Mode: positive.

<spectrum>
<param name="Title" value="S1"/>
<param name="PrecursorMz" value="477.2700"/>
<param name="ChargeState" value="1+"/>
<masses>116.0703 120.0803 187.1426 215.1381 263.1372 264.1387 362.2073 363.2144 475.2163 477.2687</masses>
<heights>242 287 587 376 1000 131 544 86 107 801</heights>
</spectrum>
Ion C24H37N4O6+, likely [M+H]+ of C24H36N4O6; structure open. Likely class: Polypeptides. RT = 163 s.
Ranked candidates for C24H36N4O6 [M+H]+: CCC(C)C(NC(=O)C(N)C(C)O)C(=O)NC(Cc1ccccc1)C(=O)N1CCCC1C(=O)O (in silico) (0.11); CC(C)CC(NC(=O)C(N)C(C)O)C(=O)NC(Cc1ccccc1)C(=O)N1CCCC1C(=O)O (in silico) (0.06); something else (0.83)
Peak assignments: 116.0703: C5H10NO2+; 120.0803: C8H10N+; 187.1426: C9H19N2O2+; 215.1381: C10H19N2O3+; 263.1372: C14H19N2O3+; 477.2687: C24H37N4O6+ precursor

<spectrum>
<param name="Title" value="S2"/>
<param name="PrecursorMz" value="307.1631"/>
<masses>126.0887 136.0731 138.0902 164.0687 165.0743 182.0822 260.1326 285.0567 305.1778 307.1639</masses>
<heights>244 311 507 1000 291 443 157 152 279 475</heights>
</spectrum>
Unassigned. RT = 164 s

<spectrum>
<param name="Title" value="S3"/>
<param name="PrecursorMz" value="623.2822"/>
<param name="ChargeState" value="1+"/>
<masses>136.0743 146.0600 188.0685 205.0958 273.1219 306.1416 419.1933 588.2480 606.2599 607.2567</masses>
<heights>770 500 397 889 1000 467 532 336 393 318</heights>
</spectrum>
Ion C32H40FN6O4S+; neutral C32H39FN6O4S, RDBE 16; structure open. RT = 166 s.
Peak assignments: 136.0743: C8H10NO+; 205.0958: C11H13N2O2+; 306.1416: C16H21FN3S+; 607.2567: C32H38FN5O4S+•

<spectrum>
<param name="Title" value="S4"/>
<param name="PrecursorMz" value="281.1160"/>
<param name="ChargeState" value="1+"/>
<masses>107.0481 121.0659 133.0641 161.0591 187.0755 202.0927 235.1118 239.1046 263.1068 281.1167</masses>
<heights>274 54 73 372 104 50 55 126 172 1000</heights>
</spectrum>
Ion formula C18H17O3+; adduct and structure open. RT = 171 s.
Peak assignments: 107.0481: C7H7O+; 133.0641: C9H9O+; 161.0591: C10H9O2+; 239.1046: C16H15O2+; 281.1167: C18H17O3+ precursor

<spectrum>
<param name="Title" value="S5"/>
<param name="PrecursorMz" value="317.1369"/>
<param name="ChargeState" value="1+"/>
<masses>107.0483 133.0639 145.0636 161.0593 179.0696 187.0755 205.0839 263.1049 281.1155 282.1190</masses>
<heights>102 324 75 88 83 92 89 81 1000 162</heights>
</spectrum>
Ion C18H21O5+, likely [M+H]+ of C18H20O5; structure open. RT = 172 s.
Peak assignments: 107.0483: C7H7O+; 133.0639: C9H9O+; 145.0636: C10H9O+; 161.0593: C10H9O2+; 179.0696: C10H11O3+; 263.1049: C18H15O2+; 281.1155: C18H17O3+

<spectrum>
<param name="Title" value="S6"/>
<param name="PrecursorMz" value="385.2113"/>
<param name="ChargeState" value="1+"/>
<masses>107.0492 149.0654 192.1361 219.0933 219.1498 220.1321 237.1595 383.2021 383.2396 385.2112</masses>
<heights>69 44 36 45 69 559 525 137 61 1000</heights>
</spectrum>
Ion formula C22H29N2O4+; adduct and structure open. RT = 172 s.
Peak assignments: 107.0492: C7H7O+; 220.1321: C13H18NO2+; 237.1595: C13H21N2O2+; 385.2112: C22H29N2O4+ precursor

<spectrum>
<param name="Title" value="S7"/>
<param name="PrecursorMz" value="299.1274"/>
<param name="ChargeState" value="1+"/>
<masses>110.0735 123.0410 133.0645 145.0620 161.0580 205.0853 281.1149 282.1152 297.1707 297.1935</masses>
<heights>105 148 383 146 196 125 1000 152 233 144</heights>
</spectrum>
Ion formula C18H19O4+; adduct and structure open. RT = 173 s.
Ranked candidates for C18H18O4 [M+H]+: Enterolactone, O=C1OCC(Cc2cccc(O)c2)C1Cc1cccc(O)c1 (0.35); something else (0.65)
Peak assignments: 133.0645: C9H9O+; 161.0580: C10H9O2+; 205.0853: C12H13O3+; 281.1149: C18H17O3+

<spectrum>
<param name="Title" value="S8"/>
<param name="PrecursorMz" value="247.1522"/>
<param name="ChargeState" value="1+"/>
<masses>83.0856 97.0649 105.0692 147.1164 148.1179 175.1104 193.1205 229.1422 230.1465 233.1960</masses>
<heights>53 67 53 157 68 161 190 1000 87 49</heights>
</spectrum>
Ion C12H23O5+, likely [M+H]+ of C12H22O5; structure open. RT = 181 s.
Ranked candidates for C12H22O5 [M+H]+: 3-hydroxydodecanedioic acid, O=C(O)CCCCCCCCC(O)CC(=O)O (0.30); 6-hydroxydodecanedioic acid, O=C(O)CCCCCC(O)CCCCC(=O)O (0.05); 5-hydroxydodecanedioic acid, O=C(O)CCCCCCC(O)CCCC(=O)O (0.05); 4-hydroxydodecanedioic acid, O=C(O)CCCCCCCC(O)CCC(=O)O (in silico) (0.05); something else (0.55)
Peak assignments: 83.0856: C6H11+; 97.0649: C6H9O+; 105.0692: C8H9+; 147.1164: C11H15+; 175.1104: C12H15O+; 193.1205: C12H17O2+; 229.1422: C12H21O4+

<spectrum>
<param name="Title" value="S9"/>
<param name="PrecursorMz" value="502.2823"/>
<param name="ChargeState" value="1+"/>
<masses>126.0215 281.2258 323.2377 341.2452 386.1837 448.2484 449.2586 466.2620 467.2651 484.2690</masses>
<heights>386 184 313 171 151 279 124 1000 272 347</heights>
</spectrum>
Ion C25H44NO7S+, likely [M+H]+ of C25H43NO7S; structure open. Likely class: Steroids and steroid derivatives. RT = 185 s.
Ranked candidates for C25H43NO7S [M+H]+: CC(CC(=O)NCCS(=O)(=O)O)C1CCC2C3C(O)C(O)C4CC(O)CCC4(C)C3CCC12C (in silico) (0.14); CC(CC(=O)NCCS(=O)(=O)O)C1CCC2C3C(O)CC4CC(O)CCC4(C)C3CC(O)C12C (0.06); something else (0.80)
Peak assignments: 126.0215: C2H8NO3S+; 323.2377: C20H35OS+; 341.2452: C23H33O2+; 448.2484: C25H38NO4S+; 449.2586: C25H39NO4S+•; 466.2620: C25H40NO5S+; 484.2690: C25H42NO6S+

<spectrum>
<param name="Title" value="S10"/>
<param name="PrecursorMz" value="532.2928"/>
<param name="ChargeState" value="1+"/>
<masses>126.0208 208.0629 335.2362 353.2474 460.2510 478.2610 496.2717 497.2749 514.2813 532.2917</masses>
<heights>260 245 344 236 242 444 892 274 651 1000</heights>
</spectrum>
Ion C26H46NO8S+, likely [M+H]+ of C26H45NO8S; structure open. Likely class: Steroids and steroid derivatives. RT = 189 s.
Peak assignments: 126.0208: C2H8NO3S+; 208.0629: C7H14NO4S+; 335.2362: C24H31O+; 353.2474: C24H33O2+; 460.2510: C26H38NO4S+; 478.2610: C26H40NO5S+; 496.2717: C26H42NO6S+; 514.2813: C26H44NO7S+; 532.2917: C26H46NO8S+ precursor

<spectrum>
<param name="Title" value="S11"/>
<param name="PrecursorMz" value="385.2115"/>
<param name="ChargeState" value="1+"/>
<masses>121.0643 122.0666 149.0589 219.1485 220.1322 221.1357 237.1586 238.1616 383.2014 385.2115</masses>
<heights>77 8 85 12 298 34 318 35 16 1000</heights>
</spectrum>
Ion formula C22H29N2O4+; adduct and structure open. RT = 194 s.
Peak assignments: 121.0643: C8H9O+; 149.0589: C9H9O2+; 220.1322: C13H18NO2+; 237.1586: C13H21N2O2+; 385.2115: C22H29N2O4+ precursor

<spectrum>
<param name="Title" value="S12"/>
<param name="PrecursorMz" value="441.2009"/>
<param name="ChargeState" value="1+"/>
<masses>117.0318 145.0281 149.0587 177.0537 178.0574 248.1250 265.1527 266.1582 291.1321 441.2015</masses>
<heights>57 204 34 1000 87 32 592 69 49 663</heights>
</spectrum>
C24H28N2O6, seen as [M+H]+. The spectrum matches Diferuloyl putrescine, COc1cc(C=CC(=O)NCCCCNC(=O)C=Cc2ccc(O)c(OC)c2)ccc1O (MSI level 2). Belongs to Benzenoids / Phenols. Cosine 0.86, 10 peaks. RT = 195 s.
Peak assignments: 145.0281: C9H5O2+; 149.0587: C9H9O2+ from *C=Cc1ccc(O)c(OC)c1; 177.0537: C10H9O3+ feruloyl acylium; 265.1527: C14H21N2O3+ from *NCCCCNC(=O)C=Cc1ccc(O)c(OC)c1; 441.2015: C24H29N2O6+ precursor

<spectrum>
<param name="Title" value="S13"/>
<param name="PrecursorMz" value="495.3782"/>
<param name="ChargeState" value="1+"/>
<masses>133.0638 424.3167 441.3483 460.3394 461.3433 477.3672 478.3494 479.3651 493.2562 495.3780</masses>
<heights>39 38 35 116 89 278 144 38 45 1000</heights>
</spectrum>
Ion formula C28H51N2O5+; adduct and structure open. RT = 195 s.
Peak assignments: 133.0638: C9H9O+; 424.3167: C25H44O5+•; 460.3394: C28H46NO4+; 477.3672: C28H49N2O4+; 478.3494: C28H48NO5+; 495.3780: C28H51N2O5+ precursor

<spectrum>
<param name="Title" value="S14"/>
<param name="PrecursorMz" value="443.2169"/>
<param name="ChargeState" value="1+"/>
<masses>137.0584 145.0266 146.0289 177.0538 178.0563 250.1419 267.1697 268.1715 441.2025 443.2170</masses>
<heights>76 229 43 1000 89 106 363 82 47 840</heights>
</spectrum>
Ion formula C24H31N2O6+; adduct and structure open. RT = 200 s.
Peak assignments: 137.0584: C8H9O2+; 177.0538: C10H9O3+; 250.1419: C14H20NO3+; 267.1697: C14H23N2O3+; 443.2170: C24H31N2O6+ precursor

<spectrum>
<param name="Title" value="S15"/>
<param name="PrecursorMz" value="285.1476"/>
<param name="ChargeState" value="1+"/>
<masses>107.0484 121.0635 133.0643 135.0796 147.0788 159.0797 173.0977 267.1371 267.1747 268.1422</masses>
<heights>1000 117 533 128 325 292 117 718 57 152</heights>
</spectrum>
Ion formula C18H21O3+; adduct and structure open. RT = 205 s.
Peak assignments: 107.0484: C7H7O+; 121.0635: C8H9O+; 133.0643: C9H9O+; 135.0796: C9H11O+; 147.0788: C10H11O+; 159.0797: C11H11O+; 267.1371: C18H19O2+

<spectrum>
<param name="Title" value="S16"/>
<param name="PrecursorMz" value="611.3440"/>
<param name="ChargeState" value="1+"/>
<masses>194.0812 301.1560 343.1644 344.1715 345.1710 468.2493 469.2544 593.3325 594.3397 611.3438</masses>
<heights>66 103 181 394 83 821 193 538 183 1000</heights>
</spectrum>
Ion C33H47N4O7+, likely [M+H]+ of C33H46N4O7; structure open. Likely class: Tetrapyrroles and derivatives. RT = 210 s.
Ranked candidates for C33H46N4O7 [M+H]+: CCC1C(C=C2NC(Cc3[nH]c(CC4NC(=O)C(C(C)O)=C4C)c(C)c3CCC(=O)O)=C(CCC(=O)O)C2C)NC(=O)C1C (0.06); CC=C1C(O)NC(Cc2[nH]c(C=c3[nH]c(=C(O)C4NC(=O)C(C)C4CC)c(C)c3CCC(=O)O)c(CCC(=O)O)c2C)C1C (0.06); something else (0.88)
Peak assignments: 194.0812: C10H12NO3+; 343.1644: C19H23N2O4+; 344.1715: C19H24N2O4+•; 345.1710: C23H23NO2+•; 468.2493: C31H34NO3+; 593.3325: C33H45N4O6+; 594.3397: C33H46N4O6+•; 611.3438: C33H47N4O7+ precursor

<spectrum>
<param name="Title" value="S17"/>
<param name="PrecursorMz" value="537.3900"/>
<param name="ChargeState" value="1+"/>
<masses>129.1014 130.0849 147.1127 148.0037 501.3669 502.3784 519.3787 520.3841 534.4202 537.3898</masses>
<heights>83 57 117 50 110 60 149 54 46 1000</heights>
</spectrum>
Ion formula C30H53N2O6+; adduct and structure open. Likely class: Steroids and steroid derivatives. RT = 210 s.
Peak assignments: 129.1014: C6H13N2O+; 130.0849: C6H12NO2+; 147.1127: C6H15N2O2+; 501.3669: C30H49N2O4+; 519.3787: C30H51N2O5+; 537.3898: C30H53N2O6+ precursor

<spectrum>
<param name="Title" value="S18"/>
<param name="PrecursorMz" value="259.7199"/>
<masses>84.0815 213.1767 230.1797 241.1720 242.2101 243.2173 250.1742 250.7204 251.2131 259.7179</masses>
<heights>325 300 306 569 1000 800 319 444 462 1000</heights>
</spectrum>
No annotation. RT = 222 s

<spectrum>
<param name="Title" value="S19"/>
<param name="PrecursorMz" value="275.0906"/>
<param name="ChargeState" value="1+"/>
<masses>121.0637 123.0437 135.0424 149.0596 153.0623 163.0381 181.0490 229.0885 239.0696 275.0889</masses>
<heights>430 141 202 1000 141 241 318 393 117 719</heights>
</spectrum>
Ion formula C15H15O5+; adduct and structure open. RT = 223 s.
Ranked candidates for C15H14O5 [M+H]+: Luteoliflavan, Oc1cc(O)c2c(c1)OC(c1ccc(O)c(O)c1)CC2 (0.21); 2-(3,5-dihydroxyphenyl)-3,4-dihydro-2H-chromene-5,7-diol, Oc1cc(O)cc(C2CCc3c(O)cc(O)cc3O2)c1 (0.06); something else (0.73)
Peak assignments: 121.0637: C8H9O+; 123.0437: C7H7O2+; 149.0596: C9H9O2+; 163.0381: C9H7O3+; 181.0490: C9H9O4+; 239.0696: C15H11O3+; 275.0889: C15H15O5+ precursor

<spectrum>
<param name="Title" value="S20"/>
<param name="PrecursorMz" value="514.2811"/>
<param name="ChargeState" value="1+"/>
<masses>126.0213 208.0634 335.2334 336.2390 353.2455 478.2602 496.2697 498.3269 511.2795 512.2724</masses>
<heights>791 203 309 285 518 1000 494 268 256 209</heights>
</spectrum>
Ion formula C26H44NO7S+; adduct and structure open. Likely class: Steroids and steroid derivatives. RT = 229 s.
Ranked candidates for C26H43NO7S [M+H]+: 7-oxo-taurodeoxycholate, CC(CCC(=O)NCCS(=O)(=O)O)C1CCC2C3C(=O)CC4CC(O)CCC4(C)C3CC(O)C12C (0.15); something else (0.85)
Peak assignments: 126.0213: C2H8NO3S+; 208.0634: C7H14NO4S+; 353.2455: C24H33O2+; 478.2602: C26H40NO5S+; 496.2697: C26H42NO6S+

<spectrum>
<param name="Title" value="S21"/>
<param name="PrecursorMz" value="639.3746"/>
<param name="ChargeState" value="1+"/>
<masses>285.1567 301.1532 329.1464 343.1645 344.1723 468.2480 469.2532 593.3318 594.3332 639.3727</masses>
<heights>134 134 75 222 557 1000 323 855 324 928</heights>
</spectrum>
Ion C35H51N4O7+, likely [M+H]+ of C35H50N4O7; structure open. Likely class: Tetrapyrroles and derivatives. RT = 236 s.
Peak assignments: 285.1567: C14H23NO5+•; 301.1532: C17H21N2O3+; 329.1464: C18H21N2O4+; 343.1645: C19H23N2O4+; 344.1723: C19H24N2O4+•; 468.2480: C26H34N3O5+; 593.3318: C33H45N4O6+; 639.3727: C35H51N4O7+ precursor

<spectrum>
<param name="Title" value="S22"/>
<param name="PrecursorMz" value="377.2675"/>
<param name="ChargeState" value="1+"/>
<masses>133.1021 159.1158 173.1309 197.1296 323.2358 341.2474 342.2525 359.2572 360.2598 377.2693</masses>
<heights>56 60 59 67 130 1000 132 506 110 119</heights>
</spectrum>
Ion formula C23H37O4+; adduct and structure open. Likely class: Steroids and steroid derivatives. RT = 238 s.
Peak assignments: 159.1158: C12H15+; 173.1309: C13H17+; 323.2358: C23H31O+; 341.2474: C23H33O2+; 359.2572: C23H35O3+; 377.2693: C23H37O4+ precursor

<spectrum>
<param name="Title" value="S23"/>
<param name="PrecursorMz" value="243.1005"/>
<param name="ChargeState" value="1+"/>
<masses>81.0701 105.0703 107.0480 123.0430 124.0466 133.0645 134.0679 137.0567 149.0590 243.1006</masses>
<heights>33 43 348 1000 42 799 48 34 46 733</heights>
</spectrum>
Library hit: Equol; C15H14O3; [M+H]+; Oc1ccc(C2COc3cc(O)ccc3C2)cc1. Compound class: Phenylpropanoids and polyketides / Isoflavonoids. RT = 240 s.
Peak assignments: 81.0701: C6H9+; 105.0703: C8H9+; 107.0480: C7H7O+ hydroxybenzyl; 123.0430: C7H7O2+; 133.0645: C9H9O+; 149.0590: C9H9O2+ from *C1COc2cc(O)ccc2C1; 243.1006: C15H15O3+ precursor

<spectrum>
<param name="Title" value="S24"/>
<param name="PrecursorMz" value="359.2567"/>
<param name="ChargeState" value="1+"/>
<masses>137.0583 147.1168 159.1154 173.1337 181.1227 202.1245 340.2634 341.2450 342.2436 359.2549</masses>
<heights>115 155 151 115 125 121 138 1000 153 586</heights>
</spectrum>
Ion formula C23H35O3+; adduct and structure open. RT = 241 s.
Peak assignments: 137.0583: C8H9O2+; 147.1168: C11H15+; 159.1154: C12H15+; 341.2450: C23H33O2+; 359.2549: C23H35O3+ precursor

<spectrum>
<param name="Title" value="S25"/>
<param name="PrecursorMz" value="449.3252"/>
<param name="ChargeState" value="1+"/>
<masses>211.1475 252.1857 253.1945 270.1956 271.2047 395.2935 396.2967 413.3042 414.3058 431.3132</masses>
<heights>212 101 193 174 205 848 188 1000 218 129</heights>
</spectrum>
Ion formula C27H45O5+; adduct and structure open. Likely class: Steroids and steroid derivatives. RT = 252 s.
Ranked candidates for C27H46O6 [M+H-H2O]+: CC(CCCC(C)C1C(O)CC2C3C(O)CC4CC(O)CCC4(C)C3CC(O)C21C)C(=O)O (0.10); something else (0.90)
Peak assignments: 211.1475: C16H19+; 270.1956: C19H26O+•; 271.2047: C19H27O+; 395.2935: C27H39O2+; 413.3042: C27H41O3+; 431.3132: C27H43O4+

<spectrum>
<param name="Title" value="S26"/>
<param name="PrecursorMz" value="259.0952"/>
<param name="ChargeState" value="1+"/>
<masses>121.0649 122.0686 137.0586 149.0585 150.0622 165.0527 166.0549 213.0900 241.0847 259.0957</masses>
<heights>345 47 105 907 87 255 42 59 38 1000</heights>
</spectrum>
C15H14O4, seen as [M+H]+; assigned to O-Desmethylangolensin, CC(C(=O)c1ccc(O)cc1O)c1ccc(O)cc1. Likely class: Stilbenes. RT = 262 s.
Ranked candidates for C15H14O4 [M+H]+: O-Desmethylangolensin, CC(C(=O)c1ccc(O)cc1O)c1ccc(O)cc1 (0.95); something else (0.05)
Peak assignments: 121.0649: C8H9O+ from *C(C)c1ccc(O)cc1; 137.0586: C8H9O2+; 149.0585: C9H9O2+ from *C(=O)C(C)c1ccc(O)cc1; 213.0900: C14H13O2+; 241.0847: C15H13O3+; 259.0957: C15H15O4+ precursor

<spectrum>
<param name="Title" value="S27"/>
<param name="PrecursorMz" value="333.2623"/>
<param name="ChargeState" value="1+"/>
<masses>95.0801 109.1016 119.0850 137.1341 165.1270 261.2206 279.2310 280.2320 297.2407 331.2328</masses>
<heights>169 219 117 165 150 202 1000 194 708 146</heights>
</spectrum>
Ion formula C18H37O5+; adduct and structure open. RT = 269 s.
Ranked candidates for C18H36O5 [M+H]+: Isophloionolic acid, O=C(O)CCCCCCCC(O)C(O)CCCCCCCCO (0.14); 9,10,12-trihydroxyoctadecanoic acid, CCCCCCC(O)CC(O)C(O)CCCCCCCC(=O)O (0.09); 9,10,13-trihydroxystearic acid, CCCCCC(O)CCC(O)C(O)CCCCCCCC(=O)O (0.04); something else (0.73)
Peak assignments: 109.1016: C8H13+; 119.0850: C9H11+; 165.1270: C11H17O+; 261.2206: C18H29O+; 279.2310: C18H31O2+; 297.2407: C18H33O3+

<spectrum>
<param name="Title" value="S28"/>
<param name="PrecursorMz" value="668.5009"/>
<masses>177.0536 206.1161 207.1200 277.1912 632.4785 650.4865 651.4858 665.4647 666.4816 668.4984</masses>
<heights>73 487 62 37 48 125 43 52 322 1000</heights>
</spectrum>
Not annotated. RT = 284 s

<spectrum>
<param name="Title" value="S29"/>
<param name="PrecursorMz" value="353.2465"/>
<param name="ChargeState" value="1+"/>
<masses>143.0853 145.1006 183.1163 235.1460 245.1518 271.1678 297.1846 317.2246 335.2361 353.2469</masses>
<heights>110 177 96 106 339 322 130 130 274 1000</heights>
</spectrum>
Ion formula C24H33O2+; adduct and structure open. Likely class: Steroids and steroid derivatives. May be an in-source fragment. RT = 288 s.
Peak assignments: 143.0853: C11H11+; 145.1006: C11H13+; 183.1163: C14H15+; 235.1460: C18H19+; 245.1518: C16H21O2+; 271.1678: C18H23O2+; 297.1846: C20H25O2+; 317.2246: C24H29+; 335.2361: C24H31O+; 353.2469: C24H33O2+ precursor

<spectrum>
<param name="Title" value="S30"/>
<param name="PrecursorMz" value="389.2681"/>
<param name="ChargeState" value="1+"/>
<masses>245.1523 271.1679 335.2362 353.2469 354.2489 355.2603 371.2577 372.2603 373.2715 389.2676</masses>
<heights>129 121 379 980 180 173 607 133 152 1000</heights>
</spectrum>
Ion formula C24H37O4+; adduct and structure open. Likely class: Steroids and steroid derivatives. RT = 289 s.
Peak assignments: 245.1523: C16H21O2+; 271.1679: C18H23O2+; 335.2362: C24H31O+; 353.2469: C24H33O2+; 371.2577: C24H35O3+; 389.2676: C24H37O4+ precursor

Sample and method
Organism: Mus musculus
MS platform: maXis
Study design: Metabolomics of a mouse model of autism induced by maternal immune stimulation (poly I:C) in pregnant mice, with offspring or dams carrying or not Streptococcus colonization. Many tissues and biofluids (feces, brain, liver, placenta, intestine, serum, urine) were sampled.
Treatment: saline, Streptococcus
Material: feces
Project: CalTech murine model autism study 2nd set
